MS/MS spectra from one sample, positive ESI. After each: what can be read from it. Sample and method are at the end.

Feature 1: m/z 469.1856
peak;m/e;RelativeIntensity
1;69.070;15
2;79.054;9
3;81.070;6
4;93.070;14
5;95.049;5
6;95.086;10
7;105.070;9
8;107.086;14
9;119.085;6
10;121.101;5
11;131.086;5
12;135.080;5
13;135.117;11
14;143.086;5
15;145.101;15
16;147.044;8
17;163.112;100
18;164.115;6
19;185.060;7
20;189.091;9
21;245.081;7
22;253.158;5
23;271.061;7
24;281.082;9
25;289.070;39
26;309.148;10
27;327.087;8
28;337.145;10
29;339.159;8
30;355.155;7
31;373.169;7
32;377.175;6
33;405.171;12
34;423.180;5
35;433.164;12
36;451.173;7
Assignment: Ion formula C26H29O8+; adduct and structure open. It comes off at 3.0 min.
Peak formulas, by exact mass: m/z 69.070 C5H9+ | m/z 79.054 C6H7+ | m/z 81.070 C6H9+ | m/z 93.070 C7H9+ | m/z 95.049 C6H7O+ | m/z 95.086 C7H11+ | m/z 105.070 C8H9+ | m/z 107.086 C8H11+ | m/z 119.085 C9H11+ | m/z 121.101 C9H13+ | m/z 131.086 C10H11+ | m/z 135.080 C9H11O+ | m/z 135.117 C10H15+ | m/z 143.086 C11H11+ | m/z 145.101 C11H13+ | m/z 147.044 C9H7O2+ | m/z 163.112 C11H15O+ | m/z 185.060 C12H9O2+ | m/z 189.091 C12H13O2+ | m/z 245.081 C14H13O4+ | m/z 253.158 C18H21O+ | m/z 271.061 C15H11O5+ | m/z 281.082 C17H13O4+ | m/z 289.070 C15H13O6+ | m/z 309.148 C20H21O3+ | m/z 327.087 C18H15O6+ | m/z 337.145 C21H21O4+ | m/z 339.159 C21H23O4+ | m/z 355.155 C21H23O5+ | m/z 377.175 C24H25O4+ | m/z 405.171 C25H25O5+ | m/z 423.180 C25H27O6+ | m/z 433.164 C26H25O6+ | m/z 451.173 C26H27O7+

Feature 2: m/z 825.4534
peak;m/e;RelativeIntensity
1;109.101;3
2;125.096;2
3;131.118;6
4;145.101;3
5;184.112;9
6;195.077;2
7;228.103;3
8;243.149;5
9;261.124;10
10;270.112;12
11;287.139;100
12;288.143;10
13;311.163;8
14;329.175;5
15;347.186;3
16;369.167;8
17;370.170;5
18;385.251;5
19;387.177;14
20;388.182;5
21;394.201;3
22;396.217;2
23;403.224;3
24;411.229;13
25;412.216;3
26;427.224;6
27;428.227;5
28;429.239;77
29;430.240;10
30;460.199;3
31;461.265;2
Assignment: No annotation. It comes off at 3.1 min.

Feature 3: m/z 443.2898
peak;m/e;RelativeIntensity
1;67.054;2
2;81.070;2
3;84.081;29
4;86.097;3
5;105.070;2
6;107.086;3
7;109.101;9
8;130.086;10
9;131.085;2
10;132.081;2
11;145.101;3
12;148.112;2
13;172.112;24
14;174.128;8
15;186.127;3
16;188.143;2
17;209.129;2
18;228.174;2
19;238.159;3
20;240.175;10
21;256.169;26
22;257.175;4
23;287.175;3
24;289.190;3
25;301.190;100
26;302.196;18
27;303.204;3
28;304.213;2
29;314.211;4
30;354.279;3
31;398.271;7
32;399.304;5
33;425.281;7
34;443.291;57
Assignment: Ion formula C26H39N2O4+; adduct and structure open. It comes off at 3.0 min.
Peak formulas, by exact mass: m/z 84.081 C5H10N+ | m/z 109.101 C8H13+ | m/z 130.086 C6H12NO2+ | m/z 172.112 C12H14N+ | m/z 174.128 C12H16N+ | m/z 240.175 C17H22N+ | m/z 256.169 C17H22NO+ | m/z 301.190 C18H25N2O2+ | m/z 398.271 C25H36NO3+ | m/z 425.281 C26H37N2O3+ | m/z 443.291 C26H39N2O4+ precursor

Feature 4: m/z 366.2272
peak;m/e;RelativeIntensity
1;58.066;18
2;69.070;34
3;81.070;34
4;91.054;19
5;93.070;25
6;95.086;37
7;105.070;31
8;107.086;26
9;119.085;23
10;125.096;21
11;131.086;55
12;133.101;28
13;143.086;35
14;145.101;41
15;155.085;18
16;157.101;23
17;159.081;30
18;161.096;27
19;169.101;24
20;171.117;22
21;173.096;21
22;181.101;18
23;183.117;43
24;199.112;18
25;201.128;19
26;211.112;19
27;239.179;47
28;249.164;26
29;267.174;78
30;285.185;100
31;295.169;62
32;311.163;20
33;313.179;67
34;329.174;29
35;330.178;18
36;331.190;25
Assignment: C20H32NO5+; most likely C20H28O5 as [M+NH4]+. No structure assigned. It comes off at 3.1 min.
Peak formulas, by exact mass: m/z 69.070 C5H9+ | m/z 81.070 C6H9+ | m/z 91.054 C7H7+ | m/z 93.070 C7H9+ | m/z 95.086 C7H11+ | m/z 105.070 C8H9+ | m/z 107.086 C8H11+ | m/z 119.085 C9H11+ | m/z 125.096 C8H13O+ | m/z 131.086 C10H11+ | m/z 133.101 C10H13+ | m/z 143.086 C11H11+ | m/z 145.101 C11H13+ | m/z 155.085 C12H11+ | m/z 157.101 C12H13+ | m/z 159.081 C11H11O+ | m/z 161.096 C11H13O+ | m/z 169.101 C13H13+ | m/z 171.117 C13H15+ | m/z 173.096 C12H13O+ | m/z 181.101 C14H13+ | m/z 183.117 C14H15+ | m/z 199.112 C14H15O+ | m/z 201.128 C14H17O+ | m/z 239.179 C18H23+ | m/z 249.164 C19H21+ | m/z 267.174 C19H23O+ | m/z 285.185 C19H25O2+ | m/z 295.169 C20H23O2+ | m/z 313.179 C20H25O3+ | m/z 331.190 C20H27O4+

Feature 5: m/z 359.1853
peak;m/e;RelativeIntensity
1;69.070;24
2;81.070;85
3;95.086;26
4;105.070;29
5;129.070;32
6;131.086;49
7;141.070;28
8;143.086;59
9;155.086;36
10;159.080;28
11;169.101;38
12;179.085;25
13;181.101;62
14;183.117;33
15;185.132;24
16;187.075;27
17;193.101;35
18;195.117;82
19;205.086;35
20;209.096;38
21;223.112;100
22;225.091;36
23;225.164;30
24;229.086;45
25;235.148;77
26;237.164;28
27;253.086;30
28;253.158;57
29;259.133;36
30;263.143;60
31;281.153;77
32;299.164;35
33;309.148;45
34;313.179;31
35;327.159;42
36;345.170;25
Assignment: Ion formula C21H27O5+; adduct and structure open. It comes off at 3.2 min.
Peak formulas, by exact mass: m/z 69.070 C5H9+ | m/z 81.070 C6H9+ | m/z 95.086 C7H11+ | m/z 105.070 C8H9+ | m/z 129.070 C10H9+ | m/z 131.086 C10H11+ | m/z 141.070 C11H9+ | m/z 143.086 C11H11+ | m/z 155.086 C12H11+ | m/z 159.080 C11H11O+ | m/z 169.101 C13H13+ | m/z 179.085 C14H11+ | m/z 181.101 C14H13+ | m/z 183.117 C14H15+ | m/z 185.132 C14H17+ | m/z 187.075 C12H11O2+ | m/z 193.101 C15H13+ | m/z 195.117 C15H15+ | m/z 205.086 C12H13O3+ | m/z 209.096 C15H13O+ | m/z 223.112 C16H15O+ | m/z 225.091 C15H13O2+ | m/z 225.164 C17H21+ | m/z 229.086 C14H13O3+ | m/z 235.148 C18H19+ | m/z 237.164 C18H21+ | m/z 253.158 C18H21O+ | m/z 259.133 C16H19O3+ | m/z 263.143 C19H19O+ | m/z 281.153 C19H21O2+ | m/z 299.164 C19H23O3+ | m/z 309.148 C20H21O3+ | m/z 313.179 C20H25O3+ | m/z 327.159 C20H23O4+ | m/z 345.170 C20H25O5+

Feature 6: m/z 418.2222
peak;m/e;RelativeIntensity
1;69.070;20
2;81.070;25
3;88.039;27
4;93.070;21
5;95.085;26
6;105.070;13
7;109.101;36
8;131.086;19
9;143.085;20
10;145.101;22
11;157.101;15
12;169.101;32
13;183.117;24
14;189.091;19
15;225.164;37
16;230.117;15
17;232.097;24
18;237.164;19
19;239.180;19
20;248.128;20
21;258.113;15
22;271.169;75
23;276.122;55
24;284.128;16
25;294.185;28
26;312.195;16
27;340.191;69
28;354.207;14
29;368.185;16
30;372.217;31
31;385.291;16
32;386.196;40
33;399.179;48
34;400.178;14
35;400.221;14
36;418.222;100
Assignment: Ion formula C23H32NO6+; adduct and structure open. It comes off at 3.1 min.
Peak formulas, by exact mass: m/z 69.070 C5H9+ | m/z 81.070 C6H9+ | m/z 88.039 C3H6NO2+ | m/z 93.070 C7H9+ | m/z 95.085 C7H11+ | m/z 105.070 C8H9+ | m/z 109.101 C8H13+ | m/z 131.086 C10H11+ | m/z 143.085 C11H11+ | m/z 145.101 C11H13+ | m/z 157.101 C12H13+ | m/z 169.101 C13H13+ | m/z 183.117 C14H15+ | m/z 189.091 C12H13O2+ | m/z 225.164 C17H21+ | m/z 230.117 C14H16NO2+ | m/z 232.097 C13H14NO3+ | m/z 237.164 C18H21+ | m/z 239.180 C18H23+ | m/z 248.128 C14H18NO3+ | m/z 258.113 C15H16NO3+ | m/z 271.169 C18H23O2+ | m/z 276.122 C15H18NO4+ | m/z 284.128 C17H18NO3+ | m/z 294.185 C20H24NO+ | m/z 312.195 C20H26NO2+ | m/z 340.191 C21H26NO3+ | m/z 354.207 C22H28NO3+ | m/z 368.185 C22H26NO4+ | m/z 372.217 C22H30NO4+ | m/z 386.196 C22H28NO5+ | m/z 418.222 C23H32NO6+ precursor

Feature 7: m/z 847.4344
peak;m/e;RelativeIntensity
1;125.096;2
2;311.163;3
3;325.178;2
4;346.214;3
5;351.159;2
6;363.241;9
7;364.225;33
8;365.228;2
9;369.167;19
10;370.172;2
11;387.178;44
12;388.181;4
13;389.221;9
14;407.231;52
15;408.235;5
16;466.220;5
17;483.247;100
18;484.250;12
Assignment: No annotation. It comes off at 3.1 min.

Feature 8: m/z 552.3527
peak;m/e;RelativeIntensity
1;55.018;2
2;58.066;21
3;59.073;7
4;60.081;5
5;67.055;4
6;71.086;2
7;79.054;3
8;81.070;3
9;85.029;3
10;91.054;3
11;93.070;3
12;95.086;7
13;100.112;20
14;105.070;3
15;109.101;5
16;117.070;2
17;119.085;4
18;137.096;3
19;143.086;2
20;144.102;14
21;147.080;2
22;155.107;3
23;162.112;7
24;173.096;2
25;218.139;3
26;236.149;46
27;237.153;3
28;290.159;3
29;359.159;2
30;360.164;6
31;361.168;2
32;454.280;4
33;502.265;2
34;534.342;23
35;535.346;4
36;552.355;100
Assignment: Ion formula probably C30H50NO8+. It comes off at 3.2 min.
Peak formulas, by exact mass: m/z 55.018 C3H3O+ | m/z 58.066 C3H8N+ | m/z 60.081 C3H10N+ | m/z 67.055 C5H7+ | m/z 71.086 C5H11+ | m/z 79.054 C6H7+ | m/z 81.070 C6H9+ | m/z 85.029 C4H5O2+ | m/z 91.054 C7H7+ | m/z 93.070 C7H9+ | m/z 95.086 C7H11+ | m/z 100.112 C6H14N+ | m/z 105.070 C8H9+ | m/z 109.101 C8H13+ | m/z 119.085 C9H11+ | m/z 137.096 C9H13O+ | m/z 143.086 C11H11+ | m/z 144.102 C7H14NO2+ | m/z 155.107 C9H15O2+ | m/z 162.112 C7H16NO3+ | m/z 218.139 C10H20NO4+ | m/z 236.149 C10H22NO5+ | m/z 290.159 C13H24NO6+ | m/z 360.164 C16H26NO8+ | m/z 454.280 C24H40NO7+ | m/z 534.342 C30H48NO7+ | m/z 552.355 C30H50NO8+ precursor

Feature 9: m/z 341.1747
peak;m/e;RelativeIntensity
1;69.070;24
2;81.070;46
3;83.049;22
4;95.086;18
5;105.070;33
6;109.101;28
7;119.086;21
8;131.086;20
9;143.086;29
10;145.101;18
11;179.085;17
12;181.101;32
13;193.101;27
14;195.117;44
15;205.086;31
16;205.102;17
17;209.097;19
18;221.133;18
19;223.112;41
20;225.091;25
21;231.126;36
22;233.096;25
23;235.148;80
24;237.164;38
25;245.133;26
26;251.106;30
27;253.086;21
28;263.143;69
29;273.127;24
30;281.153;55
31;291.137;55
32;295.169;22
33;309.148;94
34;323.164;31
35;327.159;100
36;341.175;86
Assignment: Ion formula C21H25O4+; adduct and structure open. It comes off at 3.2 min.
Peak formulas, by exact mass: m/z 69.070 C5H9+ | m/z 81.070 C6H9+ | m/z 83.049 C5H7O+ | m/z 95.086 C7H11+ | m/z 105.070 C8H9+ | m/z 109.101 C8H13+ | m/z 119.086 C9H11+ | m/z 131.086 C10H11+ | m/z 143.086 C11H11+ | m/z 145.101 C11H13+ | m/z 179.085 C14H11+ | m/z 181.101 C14H13+ | m/z 193.101 C15H13+ | m/z 195.117 C15H15+ | m/z 205.086 C12H13O3+ | m/z 205.102 C16H13+ | m/z 209.097 C15H13O+ | m/z 221.133 C17H17+ | m/z 223.112 C16H15O+ | m/z 225.091 C15H13O2+ | m/z 235.148 C18H19+ | m/z 237.164 C18H21+ | m/z 245.133 C19H17+ | m/z 251.106 C17H15O2+ | m/z 253.086 C16H13O3+ | m/z 263.143 C19H19O+ | m/z 273.127 C20H17O+ | m/z 281.153 C19H21O2+ | m/z 291.137 C20H19O2+ | m/z 295.169 C20H23O2+ | m/z 309.148 C20H21O3+ | m/z 323.164 C21H23O3+ | m/z 327.159 C20H23O4+ | m/z 341.175 C21H25O4+ precursor

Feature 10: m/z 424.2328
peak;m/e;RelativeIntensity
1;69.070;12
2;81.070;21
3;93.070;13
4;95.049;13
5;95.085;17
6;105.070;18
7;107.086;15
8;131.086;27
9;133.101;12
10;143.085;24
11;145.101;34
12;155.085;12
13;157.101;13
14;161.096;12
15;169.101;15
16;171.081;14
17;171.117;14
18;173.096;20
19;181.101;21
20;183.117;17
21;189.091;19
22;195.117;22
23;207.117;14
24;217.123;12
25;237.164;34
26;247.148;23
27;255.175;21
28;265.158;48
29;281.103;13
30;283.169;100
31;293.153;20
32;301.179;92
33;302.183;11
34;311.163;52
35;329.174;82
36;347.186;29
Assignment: C22H34NO7+; most likely C22H30O7 as [M+NH4]+. No structure assigned. It comes off at 3.0 min.
Peak formulas, by exact mass: m/z 69.070 C5H9+ | m/z 81.070 C6H9+ | m/z 93.070 C7H9+ | m/z 95.049 C6H7O+ | m/z 95.085 C7H11+ | m/z 105.070 C8H9+ | m/z 107.086 C8H11+ | m/z 131.086 C10H11+ | m/z 133.101 C10H13+ | m/z 143.085 C11H11+ | m/z 145.101 C11H13+ | m/z 155.085 C12H11+ | m/z 157.101 C12H13+ | m/z 161.096 C11H13O+ | m/z 169.101 C13H13+ | m/z 171.081 C12H11O+ | m/z 171.117 C13H15+ | m/z 173.096 C12H13O+ | m/z 181.101 C14H13+ | m/z 183.117 C14H15+ | m/z 189.091 C12H13O2+ | m/z 195.117 C15H15+ | m/z 207.117 C16H15+ | m/z 217.123 C14H17O2+ | m/z 247.148 C19H19+ | m/z 255.175 C18H23O+ | m/z 265.158 C19H21O+ | m/z 281.103 C14H17O6+ | m/z 283.169 C19H23O2+ | m/z 293.153 C20H21O2+ | m/z 301.179 C19H25O3+ | m/z 311.163 C20H23O3+ | m/z 329.174 C20H25O4+ | m/z 347.186 C20H27O5+

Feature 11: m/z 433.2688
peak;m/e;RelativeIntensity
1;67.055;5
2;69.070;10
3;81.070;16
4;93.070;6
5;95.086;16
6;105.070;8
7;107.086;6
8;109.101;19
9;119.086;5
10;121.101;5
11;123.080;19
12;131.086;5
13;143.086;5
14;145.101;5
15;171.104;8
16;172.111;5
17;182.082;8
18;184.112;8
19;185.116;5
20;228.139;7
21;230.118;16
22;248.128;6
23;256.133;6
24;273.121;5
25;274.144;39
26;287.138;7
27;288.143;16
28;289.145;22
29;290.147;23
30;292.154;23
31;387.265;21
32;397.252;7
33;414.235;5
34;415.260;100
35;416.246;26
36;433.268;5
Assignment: Ion formula C24H37N2O5+; adduct and structure open. It comes off at 3.1 min.
Peak formulas, by exact mass: m/z 67.055 C5H7+ | m/z 69.070 C5H9+ | m/z 81.070 C6H9+ | m/z 93.070 C7H9+ | m/z 95.086 C7H11+ | m/z 105.070 C8H9+ | m/z 107.086 C8H11+ | m/z 109.101 C8H13+ | m/z 119.086 C9H11+ | m/z 121.101 C9H13+ | m/z 123.080 C8H11O+ | m/z 131.086 C10H11+ | m/z 143.086 C11H11+ | m/z 145.101 C11H13+ | m/z 182.082 C9H12NO3+ | m/z 184.112 C13H14N+ | m/z 228.139 C15H18NO+ | m/z 230.118 C14H16NO2+ | m/z 248.128 C14H18NO3+ | m/z 256.133 C16H18NO2+ | m/z 274.144 C16H20NO3+ | m/z 287.138 C16H19N2O3+ | m/z 289.145 C17H21O4+ | m/z 292.154 C16H22NO4+ | m/z 387.265 C23H35N2O3+ | m/z 415.260 C24H35N2O4+ | m/z 416.246 C24H34NO5+ | m/z 433.268 C24H37N2O5+ precursor

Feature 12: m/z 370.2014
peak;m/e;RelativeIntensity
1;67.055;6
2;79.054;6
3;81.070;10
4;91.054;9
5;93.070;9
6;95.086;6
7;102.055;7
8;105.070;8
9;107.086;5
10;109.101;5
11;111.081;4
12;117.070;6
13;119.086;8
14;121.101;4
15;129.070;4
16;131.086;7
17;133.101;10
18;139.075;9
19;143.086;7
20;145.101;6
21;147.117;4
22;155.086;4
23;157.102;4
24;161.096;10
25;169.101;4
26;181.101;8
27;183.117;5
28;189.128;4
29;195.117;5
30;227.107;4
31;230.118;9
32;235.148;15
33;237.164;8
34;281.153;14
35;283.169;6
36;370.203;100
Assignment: Ion formula probably C22H28NO4+. It comes off at 3.2 min.
Peak formulas, by exact mass: m/z 67.055 C5H7+ | m/z 79.054 C6H7+ | m/z 81.070 C6H9+ | m/z 91.054 C7H7+ | m/z 93.070 C7H9+ | m/z 95.086 C7H11+ | m/z 102.055 C4H8NO2+ | m/z 105.070 C8H9+ | m/z 107.086 C8H11+ | m/z 109.101 C8H13+ | m/z 111.081 C7H11O+ | m/z 117.070 C9H9+ | m/z 119.086 C9H11+ | m/z 121.101 C9H13+ | m/z 129.070 C10H9+ | m/z 131.086 C10H11+ | m/z 133.101 C10H13+ | m/z 139.075 C8H11O2+ | m/z 143.086 C11H11+ | m/z 145.101 C11H13+ | m/z 147.117 C11H15+ | m/z 155.086 C12H11+ | m/z 157.102 C12H13+ | m/z 161.096 C11H13O+ | m/z 169.101 C13H13+ | m/z 181.101 C14H13+ | m/z 183.117 C14H15+ | m/z 189.128 C13H17O+ | m/z 195.117 C15H15+ | m/z 227.107 C15H15O2+ | m/z 230.118 C14H16NO2+ | m/z 235.148 C18H19+ | m/z 237.164 C18H21+ | m/z 281.153 C19H21O2+ | m/z 283.169 C19H23O2+ | m/z 370.203 C22H28NO4+ precursor

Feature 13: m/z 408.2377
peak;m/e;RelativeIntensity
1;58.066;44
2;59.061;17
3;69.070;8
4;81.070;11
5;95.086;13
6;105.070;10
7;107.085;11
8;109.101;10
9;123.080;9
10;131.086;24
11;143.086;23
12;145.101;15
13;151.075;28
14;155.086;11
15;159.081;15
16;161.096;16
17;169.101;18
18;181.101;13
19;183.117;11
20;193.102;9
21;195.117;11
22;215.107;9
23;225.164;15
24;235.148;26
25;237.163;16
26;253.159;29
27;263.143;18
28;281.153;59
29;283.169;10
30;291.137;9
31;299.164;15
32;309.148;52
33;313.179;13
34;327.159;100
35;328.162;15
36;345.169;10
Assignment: Ion formula C22H34NO6+; adduct and structure open. It comes off at 3.0 min.
Peak formulas, by exact mass: m/z 69.070 C5H9+ | m/z 81.070 C6H9+ | m/z 95.086 C7H11+ | m/z 105.070 C8H9+ | m/z 107.085 C8H11+ | m/z 109.101 C8H13+ | m/z 123.080 C8H11O+ | m/z 131.086 C10H11+ | m/z 143.086 C11H11+ | m/z 145.101 C11H13+ | m/z 151.075 C9H11O2+ | m/z 155.086 C12H11+ | m/z 159.081 C11H11O+ | m/z 161.096 C11H13O+ | m/z 169.101 C13H13+ | m/z 181.101 C14H13+ | m/z 183.117 C14H15+ | m/z 193.102 C15H13+ | m/z 195.117 C15H15+ | m/z 215.107 C14H15O2+ | m/z 225.164 C17H21+ | m/z 263.143 C19H19O+ | m/z 281.153 C19H21O2+ | m/z 283.169 C19H23O2+ | m/z 291.137 C20H19O2+ | m/z 299.164 C19H23O3+ | m/z 309.148 C20H21O3+ | m/z 313.179 C20H25O3+ | m/z 327.159 C20H23O4+ | m/z 345.169 C20H25O5+

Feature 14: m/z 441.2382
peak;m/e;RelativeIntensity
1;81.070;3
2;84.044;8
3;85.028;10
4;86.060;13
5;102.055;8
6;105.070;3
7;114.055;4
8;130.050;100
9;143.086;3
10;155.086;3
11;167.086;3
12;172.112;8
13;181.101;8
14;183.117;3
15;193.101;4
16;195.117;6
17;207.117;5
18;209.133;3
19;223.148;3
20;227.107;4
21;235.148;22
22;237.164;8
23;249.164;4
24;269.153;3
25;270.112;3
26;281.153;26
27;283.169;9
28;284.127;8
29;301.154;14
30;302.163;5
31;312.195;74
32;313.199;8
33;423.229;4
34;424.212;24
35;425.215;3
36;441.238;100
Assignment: Ion formula C25H33N2O5+; adduct and structure open. It comes off at 3.1 min.
Peak formulas, by exact mass: m/z 84.044 C4H6NO+ | m/z 85.028 C4H5O2+ | m/z 86.060 C4H8NO+ | m/z 102.055 C4H8NO2+ | m/z 114.055 C5H8NO2+ | m/z 130.050 C5H8NO3+ | m/z 172.112 C12H14N+ | m/z 181.101 C14H13+ | m/z 193.101 C15H13+ | m/z 195.117 C15H15+ | m/z 207.117 C16H15+ | m/z 235.148 C18H19+ | m/z 237.164 C18H21+ | m/z 281.153 C19H21O2+ | m/z 283.169 C19H23O2+ | m/z 284.127 C17H18NO3+ | m/z 301.154 C17H21N2O3+ | m/z 312.195 C20H26NO2+ | m/z 423.229 C25H31N2O4+ | m/z 424.212 C25H30NO5+ | m/z 441.238 C25H33N2O5+ precursor

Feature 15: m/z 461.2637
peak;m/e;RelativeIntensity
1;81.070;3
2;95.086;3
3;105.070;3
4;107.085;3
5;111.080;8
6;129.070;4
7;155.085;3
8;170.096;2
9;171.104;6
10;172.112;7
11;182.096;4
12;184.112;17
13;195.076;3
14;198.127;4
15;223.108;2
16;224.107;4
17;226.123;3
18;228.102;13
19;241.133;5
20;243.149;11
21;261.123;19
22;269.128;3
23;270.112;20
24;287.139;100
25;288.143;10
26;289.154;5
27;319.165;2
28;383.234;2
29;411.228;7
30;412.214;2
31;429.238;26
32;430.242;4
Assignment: C25H37N2O6+; most likely C25H36N2O6 as [M+H]+. No structure assigned. It comes off at 3.1 min.
Peak formulas, by exact mass: m/z 111.080 C7H11O+ | m/z 172.112 C12H14N+ | m/z 184.112 C13H14N+ | m/z 198.127 C14H16N+ | m/z 224.107 C15H14NO+ | m/z 228.102 C14H14NO2+ | m/z 241.133 C15H17N2O+ | m/z 243.149 C15H19N2O+ | m/z 261.123 C14H17N2O3+ | m/z 270.112 C16H16NO3+ | m/z 287.139 C16H19N2O3+ | m/z 289.154 C16H21N2O3+ | m/z 411.228 C24H31N2O4+ | m/z 429.238 C24H33N2O5+

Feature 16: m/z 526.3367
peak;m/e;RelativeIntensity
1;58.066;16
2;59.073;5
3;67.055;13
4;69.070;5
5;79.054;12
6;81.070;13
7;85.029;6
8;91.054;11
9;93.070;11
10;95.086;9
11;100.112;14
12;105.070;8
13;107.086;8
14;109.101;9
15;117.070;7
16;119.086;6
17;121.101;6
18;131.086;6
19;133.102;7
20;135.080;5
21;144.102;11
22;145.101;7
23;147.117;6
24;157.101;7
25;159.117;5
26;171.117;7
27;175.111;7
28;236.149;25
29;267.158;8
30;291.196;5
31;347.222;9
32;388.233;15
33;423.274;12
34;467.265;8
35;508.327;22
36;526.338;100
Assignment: Ion formula C28H48NO8+; adduct and structure open. It comes off at 3.1 min.
Peak formulas, by exact mass: m/z 58.066 C3H8N+ | m/z 67.055 C5H7+ | m/z 69.070 C5H9+ | m/z 79.054 C6H7+ | m/z 81.070 C6H9+ | m/z 85.029 C4H5O2+ | m/z 91.054 C7H7+ | m/z 93.070 C7H9+ | m/z 95.086 C7H11+ | m/z 100.112 C6H14N+ | m/z 105.070 C8H9+ | m/z 107.086 C8H11+ | m/z 109.101 C8H13+ | m/z 117.070 C9H9+ | m/z 119.086 C9H11+ | m/z 121.101 C9H13+ | m/z 131.086 C10H11+ | m/z 133.102 C10H13+ | m/z 135.080 C9H11O+ | m/z 144.102 C7H14NO2+ | m/z 145.101 C11H13+ | m/z 147.117 C11H15+ | m/z 157.101 C12H13+ | m/z 159.117 C12H15+ | m/z 171.117 C13H15+ | m/z 175.111 C12H15O+ | m/z 236.149 C10H22NO5+ | m/z 267.158 C15H23O4+ | m/z 291.196 C18H27O3+ | m/z 347.222 C21H31O4+ | m/z 388.233 C19H34NO7+ | m/z 423.274 C24H39O6+ | m/z 467.265 C25H39O8+ | m/z 508.327 C28H46NO7+ | m/z 526.338 C28H48NO8+ precursor

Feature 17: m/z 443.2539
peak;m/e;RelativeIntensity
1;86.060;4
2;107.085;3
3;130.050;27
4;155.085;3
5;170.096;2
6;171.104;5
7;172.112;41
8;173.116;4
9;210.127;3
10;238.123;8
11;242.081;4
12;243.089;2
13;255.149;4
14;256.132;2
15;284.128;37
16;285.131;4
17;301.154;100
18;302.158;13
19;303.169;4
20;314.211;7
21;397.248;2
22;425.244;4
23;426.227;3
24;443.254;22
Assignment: Ion formula C25H35N2O5+; adduct and structure open. It comes off at 3.2 min.
Peak formulas, by exact mass: m/z 130.050 C5H8NO3+ | m/z 172.112 C12H14N+ | m/z 238.123 C16H16NO+ | m/z 284.128 C17H18NO3+ | m/z 301.154 C17H21N2O3+ | m/z 314.211 C20H28NO2+ | m/z 425.244 C25H33N2O4+ | m/z 443.254 C25H35N2O5+ precursor

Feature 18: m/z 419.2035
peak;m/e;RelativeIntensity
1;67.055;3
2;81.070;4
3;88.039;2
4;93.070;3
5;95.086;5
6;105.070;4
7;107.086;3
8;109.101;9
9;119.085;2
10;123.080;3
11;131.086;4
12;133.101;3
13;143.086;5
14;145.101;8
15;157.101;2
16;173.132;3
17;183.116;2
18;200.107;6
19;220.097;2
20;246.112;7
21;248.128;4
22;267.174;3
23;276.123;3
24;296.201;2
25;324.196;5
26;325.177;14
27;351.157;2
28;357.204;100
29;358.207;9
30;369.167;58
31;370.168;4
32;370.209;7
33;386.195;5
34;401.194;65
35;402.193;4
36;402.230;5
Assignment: C21H32NaO7+; most likely C21H32O7 as [M+Na]+. No structure assigned. It comes off at 3.2 min.
Peak formulas, by exact mass: m/z 81.070 C6H9+ | m/z 95.086 C7H11+ | m/z 105.070 C8H9+ | m/z 109.101 C8H13+ | m/z 143.086 C11H11+ | m/z 145.101 C11H13+ | m/z 325.177 C19H26NaO3+ | m/z 357.204 C20H30NaO4+ | m/z 401.194 C21H30NaO6+

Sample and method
Source given for the study: environmental samples
Acquired on: Q Exactive
Preparation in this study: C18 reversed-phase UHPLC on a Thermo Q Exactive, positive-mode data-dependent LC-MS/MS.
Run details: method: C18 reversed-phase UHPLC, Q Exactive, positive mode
Data set: EMP 500 Metabolomics
